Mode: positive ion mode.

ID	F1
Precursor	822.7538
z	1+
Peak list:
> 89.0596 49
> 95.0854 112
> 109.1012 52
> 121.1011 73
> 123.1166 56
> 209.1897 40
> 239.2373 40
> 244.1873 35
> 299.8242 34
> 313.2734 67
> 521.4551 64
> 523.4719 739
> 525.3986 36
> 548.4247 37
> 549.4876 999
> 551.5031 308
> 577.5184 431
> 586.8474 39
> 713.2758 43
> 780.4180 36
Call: [M+NH4]+ of TG 48:1, C51H96O6 (rule-based lipid annotation). Observed at 12.6 min. Collision energy 35.
Peak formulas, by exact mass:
  95.0854 C7H11+
  109.1012 C8H13+
  121.1011 C9H13+
  123.1166 C9H15+
  209.1897 C14H25O+
  313.2734 C19H37O3+
  521.4551 C33H61O4+
  523.4719 C33H63O4+
  549.4876 C35H65O4+
  551.5031 C35H67O4+
  577.5184 C37H69O4+

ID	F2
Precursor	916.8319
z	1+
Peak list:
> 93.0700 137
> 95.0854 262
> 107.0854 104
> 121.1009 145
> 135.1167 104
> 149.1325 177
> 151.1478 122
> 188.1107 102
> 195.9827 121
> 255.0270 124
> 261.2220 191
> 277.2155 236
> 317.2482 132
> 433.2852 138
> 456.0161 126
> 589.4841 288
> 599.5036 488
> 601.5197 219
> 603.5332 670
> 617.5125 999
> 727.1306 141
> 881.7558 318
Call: C58H110NO6+; most likely C58H106O6 as [M+NH4]+. No structure assigned. Observed at 12.6 min. Collision energy 35.
Peak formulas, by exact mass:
  93.0700 C7H9+
  95.0854 C7H11+
  107.0854 C8H11+
  121.1009 C9H13+
  135.1167 C10H15+
  149.1325 C11H17+
  151.1478 C11H19+
  277.2155 C18H29O2+
  601.5197 C39H69O4+
  603.5332 C39H71O4+
  617.5125 C39H69O5+

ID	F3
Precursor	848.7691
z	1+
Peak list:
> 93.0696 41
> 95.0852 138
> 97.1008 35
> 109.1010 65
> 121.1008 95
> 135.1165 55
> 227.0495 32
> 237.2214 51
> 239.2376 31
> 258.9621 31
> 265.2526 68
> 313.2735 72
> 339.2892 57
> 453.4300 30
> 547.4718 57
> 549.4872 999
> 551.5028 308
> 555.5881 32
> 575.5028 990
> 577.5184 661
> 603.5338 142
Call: triacylglycerol; TG 50:2; C53H98O6; [M+NH4]+. Observed at 12.6 min. Collision energy 35.
Peak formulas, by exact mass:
  93.0696 C7H9+
  95.0852 C7H11+
  109.1010 C8H13+
  121.1008 C9H13+
  135.1165 C10H15+
  237.2214 C16H29O+
  265.2526 C18H33O+
  313.2735 C19H37O3+
  339.2892 C21H39O3+
  547.4718 C35H63O4+
  549.4872 C35H65O4+
  551.5028 C35H67O4+
  575.5028 C37H67O4+
  577.5184 C37H69O4+
  603.5338 C39H71O4+

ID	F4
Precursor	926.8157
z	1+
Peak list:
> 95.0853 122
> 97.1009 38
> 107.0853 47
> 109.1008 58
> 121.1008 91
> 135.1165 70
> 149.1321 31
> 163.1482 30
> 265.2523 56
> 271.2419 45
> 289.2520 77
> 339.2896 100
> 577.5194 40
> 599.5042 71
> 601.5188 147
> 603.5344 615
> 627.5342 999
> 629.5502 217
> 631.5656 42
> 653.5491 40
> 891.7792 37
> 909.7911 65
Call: [M+NH4]+ of TG 56:5, C59H104O6 (rule-based lipid annotation). Sum composition; the individual chains are not resolved. Observed at 12.6 min. Collision energy 35.
Peak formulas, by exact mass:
  95.0853 C7H11+
  107.0853 C8H11+
  109.1008 C8H13+
  121.1008 C9H13+
  135.1165 C10H15+
  265.2523 C18H33O+
  271.2419 C20H31+
  289.2520 C20H33O+
  339.2896 C21H39O3+
  577.5194 C37H69O4+
  599.5042 C39H67O4+
  601.5188 C39H69O4+
  603.5344 C39H71O4+
  627.5342 C41H71O4+
  629.5502 C41H73O4+
  631.5656 C41H75O4+
  653.5491 C43H73O4+
  909.7911 C59H105O6+

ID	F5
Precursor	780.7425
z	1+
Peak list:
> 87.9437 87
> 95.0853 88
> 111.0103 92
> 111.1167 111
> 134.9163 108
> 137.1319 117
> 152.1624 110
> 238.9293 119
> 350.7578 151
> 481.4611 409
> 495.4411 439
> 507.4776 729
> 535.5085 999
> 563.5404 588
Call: C49H98NO5+; most likely C49H94O5 as [M+NH4]+. No structure assigned. Observed at 12.6 min. Collision energy 35.
Peak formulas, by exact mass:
  95.0853 C7H11+
  111.1167 C8H15+
  137.1319 C10H17+
  481.4611 C31H61O3+
  495.4411 C31H59O4+
  507.4776 C33H63O3+
  535.5085 C35H67O3+
  563.5404 C37H71O3+

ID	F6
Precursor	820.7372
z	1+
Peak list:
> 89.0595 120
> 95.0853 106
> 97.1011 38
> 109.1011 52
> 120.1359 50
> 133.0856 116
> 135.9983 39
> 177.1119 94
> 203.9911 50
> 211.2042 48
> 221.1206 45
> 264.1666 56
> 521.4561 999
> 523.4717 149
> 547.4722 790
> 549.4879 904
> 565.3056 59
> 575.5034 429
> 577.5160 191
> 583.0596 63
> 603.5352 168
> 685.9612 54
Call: Level 3: C51H94O6 | [M+NH4]+ | TG 48:2 or isomer. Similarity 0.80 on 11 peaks. Observed at 12.6 min. Collision energy 35.
Peak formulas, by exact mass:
  95.0853 C7H11+
  97.1011 C7H13+
  109.1011 C8H13+
  211.2042 C14H27O+
  521.4561 C33H61O4+
  523.4717 C33H63O4+
  547.4722 C35H63O4+
  549.4879 C35H65O4+
  575.5034 C37H67O4+
  577.5160 C37H69O4+

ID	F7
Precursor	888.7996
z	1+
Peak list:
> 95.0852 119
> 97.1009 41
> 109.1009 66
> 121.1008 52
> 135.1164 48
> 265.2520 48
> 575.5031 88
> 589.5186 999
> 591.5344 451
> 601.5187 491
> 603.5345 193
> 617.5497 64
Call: [M+NH4]+ of TG 53:3, C56H102O6 (rule-based lipid annotation). Only the total of carbons and double bonds is known. Observed at 12.6 min. Collision energy 35.
Peak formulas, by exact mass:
  95.0852 C7H11+
  97.1009 C7H13+
  109.1009 C8H13+
  121.1008 C9H13+
  135.1164 C10H15+
  265.2520 C18H33O+
  575.5031 C37H67O4+
  589.5186 C38H69O4+
  591.5344 C38H71O4+
  601.5187 C39H69O4+
  603.5345 C39H71O4+
  617.5497 C40H73O4+

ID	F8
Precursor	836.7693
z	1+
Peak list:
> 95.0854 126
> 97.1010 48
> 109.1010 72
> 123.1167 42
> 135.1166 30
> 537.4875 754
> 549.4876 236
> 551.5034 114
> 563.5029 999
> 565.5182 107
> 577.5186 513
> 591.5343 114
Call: triacylglycerol; TG 49:1; C52H98O6; [M+NH4]+. Observed at 12.6 min. Collision energy 35.
Peak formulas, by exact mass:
  95.0854 C7H11+
  97.1010 C7H13+
  109.1010 C8H13+
  123.1167 C9H15+
  537.4875 C34H65O4+
  549.4876 C35H65O4+
  551.5034 C35H67O4+
  563.5029 C36H67O4+
  565.5182 C36H69O4+
  577.5186 C37H69O4+
  591.5343 C38H71O4+

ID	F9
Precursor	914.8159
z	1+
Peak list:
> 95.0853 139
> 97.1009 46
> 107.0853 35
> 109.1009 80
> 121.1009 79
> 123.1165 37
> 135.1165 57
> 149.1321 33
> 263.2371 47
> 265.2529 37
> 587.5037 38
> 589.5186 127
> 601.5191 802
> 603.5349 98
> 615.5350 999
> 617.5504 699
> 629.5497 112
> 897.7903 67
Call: Lipid: TG 55:4 (C58H104O6, [M+NH4]+). Observed at 12.7 min. Collision energy 35.
Peak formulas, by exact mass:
  95.0853 C7H11+
  97.1009 C7H13+
  109.1009 C8H13+
  121.1009 C9H13+
  135.1165 C10H15+
  263.2371 C18H31O+
  589.5186 C38H69O4+
  601.5191 C39H69O4+
  603.5349 C39H71O4+
  615.5350 C40H71O4+
  617.5504 C40H73O4+
  629.5497 C41H73O4+
  897.7903 C58H105O6+

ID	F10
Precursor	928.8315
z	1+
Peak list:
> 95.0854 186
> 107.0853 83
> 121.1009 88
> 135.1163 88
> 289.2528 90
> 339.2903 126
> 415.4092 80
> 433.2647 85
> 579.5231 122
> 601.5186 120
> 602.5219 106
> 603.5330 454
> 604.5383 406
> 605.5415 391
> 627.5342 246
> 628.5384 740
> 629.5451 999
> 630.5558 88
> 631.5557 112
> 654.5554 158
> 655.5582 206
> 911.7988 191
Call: Level 3: TG 56:4 | C59H106O6 | [M+NH4]+. Observed at 12.6 min. Collision energy 35.
Peak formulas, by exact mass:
  95.0854 C7H11+
  107.0853 C8H11+
  121.1009 C9H13+
  135.1163 C10H15+
  289.2528 C20H33O+
  339.2903 C24H37N+•
  601.5186 C39H69O4+
  603.5330 C39H71O4+
  627.5342 C41H71O4+
  654.5554 C43H74O4+•

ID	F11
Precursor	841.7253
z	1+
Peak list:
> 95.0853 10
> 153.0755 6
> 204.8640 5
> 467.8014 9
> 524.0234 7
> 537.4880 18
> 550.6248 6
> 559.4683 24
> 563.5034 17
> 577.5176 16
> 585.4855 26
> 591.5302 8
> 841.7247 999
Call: C52H98NaO6+; most likely C52H98O6 as [M+Na]+. No structure assigned. Observed at 12.6 min. Collision energy 35.
Peak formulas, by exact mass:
  95.0853 C7H11+
  153.0755 C5H13O5+
  537.4880 C34H65O4+
  559.4683 C34H64NaO4+
  563.5034 C36H67O4+
  585.4855 C36H66NaO4+
  591.5302 C36H72NaO4+
  841.7247 precursor

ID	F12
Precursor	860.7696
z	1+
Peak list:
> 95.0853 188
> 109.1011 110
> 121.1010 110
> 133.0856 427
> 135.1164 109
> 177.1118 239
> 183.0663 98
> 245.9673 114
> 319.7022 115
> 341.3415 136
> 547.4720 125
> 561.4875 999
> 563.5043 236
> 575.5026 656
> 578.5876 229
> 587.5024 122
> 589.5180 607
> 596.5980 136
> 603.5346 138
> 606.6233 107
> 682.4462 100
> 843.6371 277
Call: Composition C54H102NO6+; not identified further. Observed at 12.6 min. Collision energy 35.
Peak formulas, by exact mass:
  95.0853 C7H11+
  109.1011 C8H13+
  121.1010 C9H13+
  135.1164 C10H15+
  341.3415 C22H45O2+
  547.4720 C35H63O4+
  561.4875 C36H65O4+
  563.5043 C36H67O4+
  575.5026 C37H67O4+
  578.5876 C38H76NO2+
  587.5024 C38H67O4+
  589.5180 C38H69O4+
  596.5980 C38H78NO3+
  603.5346 C39H71O4+

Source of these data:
Organism or sample type: Homo sapiens
Acquired on: Obitrap ID-X Tribrid
Study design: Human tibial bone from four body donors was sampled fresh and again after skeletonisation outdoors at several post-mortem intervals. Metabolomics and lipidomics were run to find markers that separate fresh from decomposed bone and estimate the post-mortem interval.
This injection: material: tibial bone; time: 2-10 days (fresh, pre-placement); method: reversed-phase C18, positive ESI, lipidomics; decomposition stage: Fresh; clinical group: deceased body donor
Study: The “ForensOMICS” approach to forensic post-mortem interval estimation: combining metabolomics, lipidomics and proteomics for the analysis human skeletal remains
